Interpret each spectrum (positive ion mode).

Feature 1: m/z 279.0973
Vs [over 50%]: 234.076 [C12H12NO4+ (loss of CH3NO)] 247.071 [C12H11N2O4+ (loss of CH4O)] | S [20 to 50%]: 174.055 [C10H8NO2+ (loss of C3H7NO3)] 176.071 [C10H10NO2+ (loss of C3H5NO3)] | M [5 to 20%]: 192.065 [C10H10NO3+ (loss of C3H5NO2)] 202.050 [C11H8NO3+ (loss of C2H7NO2)] 219.076 [C11H11N2O3+ (loss of C2H4O2)] 220.061 [C11H10NO4+ (loss of C2H5NO)] 262.071 [C13H12NO5+ (loss of NH3)] 279.096 [precursor] | W [up to 5%]: 177.065 [C9H9N2O2+ (loss of C4H6O3)]
Interpretation: Ion formula C13H15N2O5+; adduct and structure open. Observed at 170 s.

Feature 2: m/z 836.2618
Vs [over 50%]: 207.065 [C11H11O4+] | S [20 to 50%]: 175.039 [C10H7O3+] | M [5 to 20%]: 121.028 [C7H5O2+] 147.044 [C9H7O2+] 177.055 [C10H9O3+] 265.070 [C13H13O6+] 351.107 [C17H19O8+] 369.119 [C17H21O9+] | W [up to 5%]: 119.049 145.029 151.039
Interpretation: Likely formula C38H42O20 ([M+NH4]+, ion C38H46NO20+). Observed at 170 s.
Ranked candidates for C38H42O20 [M+NH4]+: COc1cc(C=CC(=O)OCC2OC(OCC3OC(OC4=Cc5c(O)cc(O)cc5OC4c4ccc(O)c(O)c4)C(O)C(O)C3O)C(O)C(O)C2O)cc(OC)c1O 7% | COc1cc(C=CC(=O)OC2C(COC3OC(CO)C(O)C(O)C3O)OC(OC3=Cc4c(O)cc(O)cc4OC3c3ccc(O)c(O)c3)C(O)C2O)cc(OC)c1O 5% | something else 88%

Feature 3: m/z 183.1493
Vs [over 50%]: 156.138 [C9H18NO+ (loss of HCN)] | M [5 to 20%]: 85.065 [C5H9O+ (loss of C5H10N2)] 100.076 [C5H10NO+ (loss of C5H9N)] 183.149 [precursor]
Interpretation: Likely formula C10H18N2O ([M+H]+, ion C10H19N2O+). Observed at 172 s.

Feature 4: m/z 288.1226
Vs [over 50%]: 229.086 [C14H13O3+ (loss of C2H5NO)] | S [20 to 50%]: 225.091 [C15H13O2+ (loss of CH5NO2)] 242.118 [C15H16NO2+ (loss of CH2O2)] 271.096 [C16H15O4+ (loss of NH3)] | M [5 to 20%]: 108.057 119.073 [C8H9N+•] 123.044 [C7H7O2+ (loss of C9H11NO2)] | W [up to 5%]: 194.073 288.122 [precursor]
Interpretation: Ion formula C16H18NO4+; adduct and structure open. Class: Benzene and substituted derivatives. Observed at 172 s.

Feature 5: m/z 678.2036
Vs [over 50%]: 174.076 [C7H12NO4+] 299.054 [C16H11O6+] 329.065 [C17H13O7+] 339.050 [C18H11O7+] 496.124 [C25H22NO10+ (loss of C6H14O6)] 532.145 [C25H26NO12+ (loss of C6H10O4)] | S [20 to 50%]: 327.050 [C17H11O7+] 341.066 [C18H13O7+] 359.077 [C18H15O8+] | M [5 to 20%]: 85.029 [C4H5O2+] 246.097 [C10H16NO6+] 287.055 [C15H11O6+] 311.055 [C17H11O6+] 313.069 367.082 [C20H15O7+] 452.098 [C23H18NO9+] 454.113 [C23H20NO9+] 514.134 [C25H24NO11+ (loss of C6H12O5)]
Interpretation: Likely formula C31H35NO16 ([M+H]+, ion C31H36NO16+). Observed at 172 s.

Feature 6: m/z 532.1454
Vs [over 50%]: 174.076 [C7H12NO4+] 299.054 [C16H11O6+] 329.065 [C17H13O7+] | S [20 to 50%]: 327.050 [C17H11O7+] 339.050 [C18H11O7+ (loss of C7H15NO5)] 341.065 [C18H13O7+ (loss of C7H13NO5)] 496.123 [C25H22NO10+ (loss of 2 H2O)] | M [5 to 20%]: 84.045 [C4H6NO+] 102.055 [C4H8NO2+] 287.054 [C15H11O6+] 311.055 [C17H11O6+] 313.069 [C17H13O6+] 357.060 [C18H13O8+ (loss of C7H13NO4)] 359.075 [C18H15O8+ (loss of C7H11NO4)] 452.141 454.114 [C23H20NO9+ (loss of C2H6O3)] 532.146 [precursor] | W [up to 5%]: 514.138
Interpretation: Ion formula probably C25H26NO12+. Observed at 174 s.

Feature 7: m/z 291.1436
Vs [over 50%]: 81.070 [C6H9+] 123.117 [C9H15+ (loss of C4H8O7)] 151.112 [C10H15O+ (loss of C3H8O6)] | S [20 to 50%]: 133.101 [C10H13+ (loss of C3H10O7)] 141.127 [C9H17O+ (loss of C4H6O6)] | M [5 to 20%]: 85.065 [C5H9O+] 87.008 [C3H3O3+] 91.054 [C7H7+] 93.070 [C7H9+ (loss of C6H14O7)] 105.018 [C3H5O4+ (loss of C10H18O3)] 105.070 [C8H9+ (loss of C5H14O7)] 107.086 [C8H11+ (loss of C5H12O7)] 109.065 [C7H9O+ (loss of C6H14O6)] 109.101 [C8H13+ (loss of C5H10O7)] 159.138 [C9H19O2+ (loss of C4H4O5)] 169.122 [C10H17O2+ (loss of C3H6O5)] 187.133 [C10H19O3+ (loss of C3H4O4)] | W [up to 5%]: 95.086 [C7H11+ (loss of C6H12O7)]
Interpretation: Likely formula C13H22O7 ([M+H]+, ion C13H23O7+). Observed at 176 s.

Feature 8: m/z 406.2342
Vs [over 50%]: 213.160 [C11H21N2O2+ (loss of C10H11NO3)] | S [20 to 50%]: 86.097 [C5H12N+] 112.112 [C7H14N+] 169.134 [C9H17N2O+] | M [5 to 20%]: 100.076 [C5H10NO+] 126.128 [C8H16N+] 127.087 [C6H11N2O+] 197.128 [C10H17N2O2+] 241.155 [C12H21N2O3+ (loss of C9H11NO2)] | W [up to 5%]: 84.081 [C5H10N+] 101.071 279.170 [C15H23N2O3+ (loss of C6H9NO2)]
Interpretation: Likely formula C21H31N3O5 ([M+H]+, ion C21H32N3O5+). Observed at 176 s.

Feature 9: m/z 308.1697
Vs [over 50%]: 81.070 [C6H9+] 123.117 [C9H15+ (loss of C4H11NO7)] 151.112 [C10H15O+ (loss of C3H11NO6)] | S [20 to 50%]: 133.101 [C10H13+ (loss of C3H13NO7)] 141.128 [C9H17O+ (loss of C4H9NO6)] 169.122 [C10H17O2+ (loss of C3H9NO5)] 187.133 [C10H19O3+ (loss of C3H7NO4)] | M [5 to 20%]: 76.022 87.008 [C3H3O3+] 91.054 [C7H7+] 93.070 [C7H9+] 109.102 [C8H13+ (loss of C5H13NO7)] 159.138 [C9H19O2+ (loss of C4H7NO5)] 227.128 [C12H19O4+ (loss of CH7NO3)] 255.124 [C13H19O5+ (loss of 2 H2O + NH3)] 273.133 [C13H21O6+ (loss of H2O + NH3)] | W [up to 5%]: 107.086 162.023
Interpretation: Likely formula C13H22O7 ([M+NH4]+, ion C13H26NO7+). Observed at 176 s.
Ranked candidates for C13H22O7 [M+NH4]+: O=C(O)CC(=O)OCCCCCCCCC(O)C(=O)O (in silico) 12% | something else 88%

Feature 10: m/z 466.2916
Vs [over 50%]: 466.291 [precursor] | S [20 to 50%]: 110.071 [C5H8N3+] 156.077 [C6H10N3O2+] | M [5 to 20%]: 420.286 [C23H38N3O4+ (loss of CH2O2)] | W [up to 5%]: 83.060 [C4H7N2+] 95.060 [C5H7N2+] 95.086 [C7H11+] 97.101 109.101 [C8H13+] 112.087 [C5H10N3+] 402.275 [C23H36N3O3+ (loss of CH2O2 + H2O)] 422.304 [C23H40N3O4+ (loss of CO2)]
Interpretation: Ion formula probably C24H40N3O6+. Observed at 179 s.

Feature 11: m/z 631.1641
Vs [over 50%]: 631.164 [precursor] | S [20 to 50%]: 453.080 [C21H18NaO10+ (loss of C7H14O5)] 467.095 [C22H20NaO10+ (loss of C6H12O5)] | M [5 to 20%]: 321.036 [C16H10NaO6+] 333.037 [C17H10NaO6+] 335.053 [C17H12NaO6+] 349.033 [C17H10NaO7+] 363.047 [C18H12NaO7+] 381.058 [C18H14NaO8+] 395.074 [C19H16NaO8+] 435.069 [C21H16NaO9+ (loss of C7H16O6)] 449.085 [C22H18NaO9+ (loss of C6H14O6)] 485.105 [C22H22NaO11+ (loss of C6H10O4)] 599.138 [C27H28NaO14+ (loss of CH4O)] 613.152 [C28H30NaO14+ (loss of H2O)] | W [up to 5%]: 347.052 [C18H12NaO6+] 365.065 379.042 [C18H12NaO8+]
Interpretation: Likely formula C28H32O15 ([M+Na]+, ion C28H32NaO15+). Observed at 181 s.

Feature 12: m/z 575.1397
Vs [over 50%]: 411.071 [C21H15O9+ (loss of C6H12O5)] | S [20 to 50%]: 299.054 [C16H11O6+] 429.082 [C21H17O10+ (loss of C6H10O4)] | M [5 to 20%]: 85.029 [C4H5O2+] 287.056 [C15H11O6+] 311.055 [C17H11O6+] 313.070 [C17H13O6+] 315.049 [C16H11O7+] 323.055 [C18H11O6+] 325.035 [C17H9O7+] 327.050 [C17H11O7+] 329.065 [C17H13O7+] 337.070 [C19H13O6+] 355.045 [C18H11O8+] 355.082 [C19H15O7+] 365.067 [C20H13O7+] 369.060 [C19H13O8+] 393.062 [C21H13O8+ (loss of C6H14O6)]
Interpretation: Likely formula C27H26O14 ([M+H]+, ion C27H27O14+). Class: Flavonoids. Observed at 183 s.

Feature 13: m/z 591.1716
Vs [over 50%]: 313.070 [C17H13O6+] 409.092 [C22H17O8+ (loss of C6H14O6)] 427.103 [C22H19O9+ (loss of C6H12O5)] 445.113 [C22H21O10+ (loss of C6H10O4)] | S [20 to 50%]: 85.029 [C4H5O2+] 343.082 [C18H15O7+] 381.097 [C21H17O7+] | M [5 to 20%]: 301.070 [C16H13O6+] 325.071 [C18H13O6+] 327.087 [C18H15O6+] 337.071 [C19H13O6+] 339.087 [C19H15O6+] 341.066 [C18H13O7+] 353.065 [C19H13O7+] 353.103 [C20H17O6+] 367.082 383.076 [C20H15O8+] 399.107 [C21H19O8+ (loss of C7H12O6)]
Interpretation: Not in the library, but it fragments like a known compound (CC1OC(c2c(O)cc3oc(-c4ccc(O)cc4)cc(=O)c3c2O)C(OC2OC(C)C(O)C(O)C2O)C(O)C1=O) offset by +30.0106 = +CH2O. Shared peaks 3, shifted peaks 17. Ion C28H31O14+, neutral C28H30O14. The link is tentative. Observed at 185 s.

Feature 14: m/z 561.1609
Vs [over 50%]: 283.060 [C16H11O5+] 379.082 [C21H15O7+ (loss of C6H14O6)] 397.092 [C21H17O8+ (loss of C6H12O5)] 415.103 [C21H19O9+ (loss of C6H10O4)] | S [20 to 50%]: 85.029 [C4H5O2+] 309.075 [C18H13O5+] 313.070 [C17H13O6+] 351.087 [C20H15O6+] | M [5 to 20%]: 271.060 [C15H11O5+] 295.060 [C17H11O5+] 297.075 [C17H13O5+] 307.059 [C18H11O5+] 311.054 [C17H11O6+] 323.091 [C19H15O5+] 335.056 [C19H11O6+] 337.071 [C19H13O6+] 353.066 [C19H13O7+] 369.097 [C20H17O7+ (loss of C7H12O6)]
Interpretation: [M+H]+ of C27H28O13: cassiaoccidentalin A, CC1OC(c2c(O)cc3oc(-c4ccc(O)cc4)cc(=O)c3c2O)C(OC2OC(C)C(O)C(O)C2O)C(=O)C1O, or an isomer much like it. Observed at 186 s.
Ranked candidates for C27H28O13 [M+H]+: cassiaoccidentalin A, CC1OC(c2c(O)cc3oc(-c4ccc(O)cc4)cc(=O)c3c2O)C(OC2OC(C)C(O)C(O)C2O)C(=O)C1O 17% | CC1OC(c2c(O)cc(O)c3c(=O)cc(-c4ccc(O)cc4)oc23)C(OC2OC(C)C(O)C(O)C2O)C(=O)C1O 4% | something else 79%

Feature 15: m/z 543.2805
Vs [over 50%]: 219.175 [C15H23O+] | S [20 to 50%]: 237.185 [C15H25O2+] | M [5 to 20%]: 103.039 [C4H7O3+] 127.039 [C6H7O3+] 135.117 [C10H15+] | W [up to 5%]: 85.029 [C4H5O2+] 111.081 135.081 145.050 [C6H9O4+] 191.179 201.164 447.348
Interpretation: Likely formula C27H42O11 ([M+H]+, ion C27H43O11+). Observed at 187 s.

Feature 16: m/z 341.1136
Vs [over 50%]: 130.065 [C9H8N+] 166.050 [C8H8NO3+ (loss of C10H9NO2)] 341.114 [precursor] | S [20 to 50%]: 103.054 [C8H7+] 107.049 [C7H7O+] 131.049 [C9H7O+] | M [5 to 20%]: 79.054 [C6H7+] 120.081 [C8H10N+] 138.055 [C7H8NO2+] 176.071 [C10H10NO2+ (loss of C8H7NO3)] 193.061 [C9H9N2O3+ (loss of C9H8O2)] 269.128 [C16H17N2O2+ (loss of C2O3)] 295.107 [C17H15N2O3+ (loss of CH2O2)] 296.091 [C17H14NO4+ (loss of CH3NO)] 313.118 [C17H17N2O4+ (loss of CO)] | W [up to 5%]: 110.060 [C6H8NO+] 149.060 [C9H9O2+ (loss of C9H8N2O3)] 297.123 [C17H17N2O3+ (loss of CO2)]
Interpretation: Ion formula probably C18H17N2O5+. Observed at 188 s.

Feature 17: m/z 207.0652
Vs [over 50%]: 119.049 [C8H7O+ (loss of C3H4O3)] 147.044 [C9H7O2+ (loss of C2H4O2)] 166.050 175.039 [C10H7O3+ (loss of CH4O)] | S [20 to 50%]: 91.054 [C7H7+ (loss of C4H4O4)] 207.065 [precursor] | M [5 to 20%]: 157.040 179.070 [C10H11O3+ (loss of CO)] | W [up to 5%]: 192.042
Interpretation: Ion formula C11H11O4+; adduct and structure open. Observed at 190 s.

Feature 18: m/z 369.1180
Vs [over 50%]: 175.039 [C10H7O3+ (loss of C7H14O6)] 207.065 [C11H11O4+ (loss of C6H10O5)] | M [5 to 20%]: 81.034 [C5H5O+] 109.029 [C6H5O2+] 119.049 [C8H7O+] 147.044 [C9H7O2+] 351.108 [C17H19O8+ (loss of H2O)] | W [up to 5%]: 91.054 [C7H7+]
Interpretation: Ion formula C17H21O9+; adduct and structure open. Observed at 190 s.

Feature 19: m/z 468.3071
Vs [over 50%]: 468.307 [precursor] | S [20 to 50%]: 110.071 [C5H8N3+] | M [5 to 20%]: 156.077 [C6H10N3O2+] 422.302 [C23H40N3O4+ (loss of CH2O2)] | W [up to 5%]: 83.060 [C4H7N2+] 95.061 [C5H7N2+] 112.087 [C5H10N3+] 424.322
Interpretation: Likely formula C24H41N3O6 ([M+H]+, ion C24H42N3O6+). Class: Carboxylic acids and derivatives. Observed at 192 s.

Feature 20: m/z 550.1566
Vs [over 50%]: 177.055 [C10H9O3+] | S [20 to 50%]: 145.029 [C9H5O2+] | M [5 to 20%]: 194.045 [C9H8NO4+] 321.096 [C16H17O7+]
Interpretation: Likely formula C25H27NO13 ([M+H]+, ion C25H28NO13+). Observed at 193 s.

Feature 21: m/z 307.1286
Vs [over 50%]: 166.050 [C8H8NO3+ (loss of C7H11NO2)] 307.128 [precursor] | M [5 to 20%]: 115.075 [C6H11O2+ (loss of C9H8N2O3)] 138.055 [C7H8NO2+ (loss of C8H11NO3)] 193.061 [C9H9N2O3+ (loss of C6H10O2)] | W [up to 5%]: 97.065 [C6H9O+] 110.060 [C6H8NO+ (loss of C9H11NO4)] 263.138 [C14H19N2O3+ (loss of CO2)]
Interpretation: Ion formula probably C15H19N2O5+. This ion alone may not settle the call. Observed at 194 s.

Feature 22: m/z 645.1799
Vs [over 50%]: 467.095 [C22H20NaO10+ (loss of C7H14O5)] 645.179 [precursor] | S [20 to 50%]: 449.085 [C22H18NaO9+ (loss of C7H16O6)] 613.155 [C28H30NaO14+ (loss of CH4O)] | M [5 to 20%]: 335.052 [C17H12NaO6+] 347.052 [C18H12NaO6+] 363.049 [C18H12NaO7+] 365.064 [C18H14NaO7+] 393.058 [C19H14NaO8+] 395.075 | W [up to 5%]: 85.028 336.061 377.066 423.069 [C20H16NaO9+] 499.120 [C23H24NaO11+ (loss of C6H10O4)]
Interpretation: Likely formula C29H34O15 ([M+Na]+, ion C29H34NaO15+). Class: Flavonoids. Observed at 197 s.

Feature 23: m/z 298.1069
Vs [over 50%]: 236.107 [C16H14NO+ (loss of CH2O3)] 280.096 [C17H14NO3+ (loss of H2O)] | S [20 to 50%]: 252.102 [C16H14NO2+ (loss of CH2O2)] | M [5 to 20%]: 139.063 238.087 [C15H12NO2+ (loss of C2H4O2)] | W [up to 5%]: 237.078
Interpretation: Ion formula probably C17H16NO4+. Observed at 197 s.

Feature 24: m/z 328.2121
Vs [over 50%]: 310.201 [C17H28NO4+ (loss of H2O)] | M [5 to 20%]: 122.060 [C7H8NO+] 140.071 [C7H10NO2+ (loss of C10H20O3)] 232.170 [C15H22NO+ (loss of C2H8O4)] 250.180 [C15H24NO2+ (loss of C2H6O3)] 260.164 [C16H22NO2+ (loss of CH8O3)] 278.175 [C16H24NO3+ (loss of CH6O2)] 282.206 [C16H28NO3+ (loss of CH2O2)] | W [up to 5%]: 85.065
Interpretation: Ion formula C17H30NO5+; adduct and structure open. Observed at 199 s.

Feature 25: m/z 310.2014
Vs [over 50%]: 310.202 [precursor] | S [20 to 50%]: 250.181 [C15H24NO2+ (loss of C2H4O2)] | M [5 to 20%]: 85.065 [C5H9O+] 112.112 [C7H14N+ (loss of C10H14O4)] 122.060 [C7H8NO+ (loss of C10H20O3)] 232.169 [C15H22NO+ (loss of C2H6O3)] 282.206 [C16H28NO3+ (loss of CO)] | W [up to 5%]: 91.053 107.072 [C7H9N+•] 178.050 246.985 260.164 [C16H22NO2+ (loss of CH6O2)] 273.950
Interpretation: Ion formula C17H28NO4+; adduct and structure open. Observed at 199 s.

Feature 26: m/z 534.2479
Vs [over 50%]: 387.195 [C18H31N2O5S+ (loss of C5H9NO4)] | S [20 to 50%]: 162.022 [C5H8NO3S+] 179.049 | M [5 to 20%]: 76.022 [C2H6NS+] 116.017 [C4H6NOS+] 144.011 [C5H6NO2S+] 149.133 [C11H17+] 159.117 [C12H15+] 177.128 [C12H17O+] 195.139 [C12H19O2+] 226.181 [C13H24NO2+] 227.164 [C13H23O3+] 284.167 [C15H26NO2S+] 302.178 [C15H28NO3S+] 459.215 [C21H35N2O7S+ (loss of C2H5NO2)] | W [up to 5%]: 81.070 [C6H9+] 133.101 [C10H13+] 534.246 [precursor]
Interpretation: Likely formula C23H39N3O9S ([M+H]+, ion C23H40N3O9S+). Observed at 200 s.

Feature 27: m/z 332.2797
Vs [over 50%]: 332.279 [precursor] | S [20 to 50%]: 296.258 [C18H34NO2+ (loss of 2 H2O)] 314.269 [C18H36NO3+ (loss of H2O)] | M [5 to 20%]: 81.070 [C6H9+] 95.086 [C7H11+] 121.101 [C9H13+] 278.248 [C18H32NO+ (loss of 3 H2O)] | W [up to 5%]: 79.054 [C6H7+] 83.086 [C6H11+] 90.055 [C3H8NO2+] 93.070 [C7H9+] 107.085 [C8H11+] 109.101 [C8H13+] 119.086 [C9H11+] 123.117 [C9H15+] 133.101 [C10H13+ (loss of C8H25NO4)] 135.117 [C10H15+ (loss of C8H23NO4)] 260.237 [C18H30N+ (loss of H8O4)]
Interpretation: Likely formula C18H37NO4 ([M+H]+, ion C18H38NO4+). Observed at 205 s.

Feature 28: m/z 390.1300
Vs [over 50%]: 140.071 [C7H10NO2+] | S [20 to 50%]: 315.098 [C16H15N2O5+ (loss of C2H5NO2)] | M [5 to 20%]: 162.055 [C9H8NO2+] 197.092 [C9H13N2O3+ (loss of C9H7NO4)] 205.061 [C10H9N2O3+ (loss of C8H11NO4)] 223.071 [C10H11N2O4+ (loss of C8H9NO3)] | W [up to 5%]: 138.055
Interpretation: Ion C18H20N3O7+; neutral C18H19N3O7, RDBE 11; structure open. Observed at 205 s.

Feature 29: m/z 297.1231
Vs [over 50%]: 252.102 [C16H14NO2+ (loss of CH3NO)] | S [20 to 50%]: 105.070 [C8H9+ (loss of C9H8N2O3)] 280.097 [C17H14NO3+ (loss of NH3)] 297.123 [precursor] | M [5 to 20%]: 232.928 270.112 [C16H16NO3+ (loss of HCN)] | W [up to 5%]: 269.129
Interpretation: Ion formula C17H17N2O3+; adduct and structure open. Observed at 206 s.

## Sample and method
Organism: Zea mays
MS platform: Q-Exactive
Preparation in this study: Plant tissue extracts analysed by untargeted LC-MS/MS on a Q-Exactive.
Time: time point T4
Treatment: uninoculated control
Material: sprout
Data set: Corn Time Laps II
MassIVE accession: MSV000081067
